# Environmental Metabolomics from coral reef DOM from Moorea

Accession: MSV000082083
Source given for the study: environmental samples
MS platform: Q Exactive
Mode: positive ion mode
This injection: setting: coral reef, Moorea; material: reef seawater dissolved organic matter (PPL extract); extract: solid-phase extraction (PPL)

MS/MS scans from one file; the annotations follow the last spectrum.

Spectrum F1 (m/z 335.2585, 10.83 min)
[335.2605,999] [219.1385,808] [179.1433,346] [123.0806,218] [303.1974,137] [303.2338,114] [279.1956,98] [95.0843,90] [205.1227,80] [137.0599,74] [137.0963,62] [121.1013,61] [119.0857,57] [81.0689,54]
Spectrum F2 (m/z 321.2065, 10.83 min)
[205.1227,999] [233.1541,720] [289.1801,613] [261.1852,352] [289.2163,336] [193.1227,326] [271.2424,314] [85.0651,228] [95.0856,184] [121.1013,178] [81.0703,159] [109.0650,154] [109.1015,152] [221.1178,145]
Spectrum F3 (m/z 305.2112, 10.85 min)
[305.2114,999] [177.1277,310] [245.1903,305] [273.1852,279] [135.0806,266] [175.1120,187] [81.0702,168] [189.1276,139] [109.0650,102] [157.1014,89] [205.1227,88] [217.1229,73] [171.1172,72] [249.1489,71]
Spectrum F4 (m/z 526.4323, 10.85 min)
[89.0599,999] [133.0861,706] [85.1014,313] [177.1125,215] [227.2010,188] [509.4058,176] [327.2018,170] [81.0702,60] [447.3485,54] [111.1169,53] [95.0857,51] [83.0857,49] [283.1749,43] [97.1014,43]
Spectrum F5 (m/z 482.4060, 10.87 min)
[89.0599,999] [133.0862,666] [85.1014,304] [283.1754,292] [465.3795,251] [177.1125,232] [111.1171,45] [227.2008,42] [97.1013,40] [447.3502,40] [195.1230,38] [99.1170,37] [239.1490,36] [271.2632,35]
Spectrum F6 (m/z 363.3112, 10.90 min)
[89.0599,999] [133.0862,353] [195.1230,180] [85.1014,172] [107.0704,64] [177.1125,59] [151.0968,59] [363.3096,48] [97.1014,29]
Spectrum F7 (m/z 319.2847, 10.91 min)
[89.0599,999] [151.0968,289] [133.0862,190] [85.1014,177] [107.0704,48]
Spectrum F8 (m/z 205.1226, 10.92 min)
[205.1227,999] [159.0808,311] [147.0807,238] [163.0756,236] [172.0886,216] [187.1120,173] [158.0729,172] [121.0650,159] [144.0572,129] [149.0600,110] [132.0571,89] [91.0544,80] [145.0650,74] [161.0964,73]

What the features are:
F1 (335.2585): Ion formula C21H35O3+; adduct and structure open.
Ranked candidates for C21H34O3 [M+H]+: C=CC12CCC(O1)C(C)(CCCC(C)C(=O)CC(=C)C(C)C)OC2 0.10; 11-Keto-pregnanediol, CC(O)C1CCC2C3CCC4CC(O)CCC4(C)C3C(=O)CC12C 0.10; C=CC12CCC(O1)C(C)(CCCC(C)C(=O)C=C(C)C(C)C)OC2 0.10; not listed 0.70
Peak formulas, by exact mass: 335.2605: precursor; 279.1956: C17H27O3+; 219.1385: C14H19O2+; 205.1227: C13H17O2+; 179.1433: C12H19O+; 137.0963: C9H13O+; 137.0599: C8H9O2+; 123.0806: C8H11O+; 121.1013: C9H13+; 119.0857: C9H11+
F2 (321.2065): Ion formula C19H29O4+; adduct and structure open.
Peak formulas, by exact mass: 289.1801: C18H25O3+; 261.1852: C17H25O2+; 233.1541: C15H21O2+; 221.1178: C13H17O3+; 205.1227: C13H17O2+; 193.1227: C12H17O2+; 121.1013: C9H13+; 109.1015: C8H13+; 109.0650: C7H9O+; 95.0856: C7H11+; 85.0651: C5H9O+; 81.0703: C6H9+
F3 (305.2112): Ion formula C19H29O3+; adduct and structure open.
Peak formulas, by exact mass: 305.2114: precursor; 273.1852: C18H25O2+; 249.1489: C15H21O3+; 245.1903: C17H25O+; 217.1229: C14H17O2+; 205.1227: C13H17O2+; 189.1276: C13H17O+; 177.1277: C12H17O+; 175.1120: C12H15O+; 171.1172: C13H15+; 157.1014: C12H13+; 135.0806: C9H11O+; 109.0650: C7H9O+; 81.0702: C6H9+
F4 (526.4323): Likely formula C27H56O8 ([M+NH4]+, ion C27H60NO8+). Likely class: Organooxygen compounds.
Ranked candidates for C27H56O8 [M+NH4]+: CCCCCCCCCCCCCOCCOCCOCCOCCOCCOCCOCCO 0.19; CCCCCCCCCCCC(C)OCCOCCOCCOCCOCCOCCOCCO (in silico) 0.10; not listed 0.71
Peak formulas, by exact mass: 509.4058: C27H57O8+; 327.2018: C14H31O8+; 283.1749: C12H27O7+; 227.2010: C14H27O2+; 111.1169: C8H15+; 97.1014: C7H13+; 95.0857: C7H11+; 85.1014: C6H13+; 83.0857: C6H11+; 81.0702: C6H9+
F5 (482.4060): Likely formula C25H52O7 ([M+NH4]+, ion C25H56NO7+). Likely class: Organooxygen compounds.
Ranked candidates for C25H52O7 [M+NH4]+: CCCCCCCCCCCCCOCCOCCOCCOCCOCCOCCO 0.30; CC(C)CCCCCCCCCCOCCOCCOCCOCCOCCOCCO 0.09; not listed 0.61
Peak formulas, by exact mass: 465.3795: C25H53O7+; 283.1754: C12H27O7+; 227.2008: C14H27O2+; 111.1171: C8H15+; 97.1013: C7H13+; 85.1014: C6H13+
F6 (363.3112): Ion formula C20H43O5+; adduct and structure open. Likely class: Organooxygen compounds.
Peak formulas, by exact mass: 363.3096: precursor; 195.1230: C8H19O5+; 151.0968: C6H15O4+; 107.0704: C4H11O3+; 85.1014: C6H13+
F7 (319.2847): [M+H]+ of Triethylene Glycol Monododecyl Ether (C18H38O4); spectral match. CCCCCCCCCCCCOCCOCCOCCO Chain isomers are possible.
Peak formulas, by exact mass: 151.0968: C6H15O4+; 107.0704: C4H11O3+; 85.1014: C6H13+
F8 (205.1226): Ion formula C13H17O2+; adduct and structure open.
Peak formulas, by exact mass: 205.1227: precursor; 187.1120: C13H15O+; 172.0886: C12H12O+•; 163.0756: C10H11O2+; 161.0964: C11H13O+; 159.0808: C11H11O+; 158.0729: C11H10O+•; 149.0600: C9H9O2+; 147.0807: C10H11O+; 145.0650: C10H9O+; 144.0572: C10H8O+•; 132.0571: C9H8O+•; 121.0650: C8H9O+; 91.0544: C7H7+
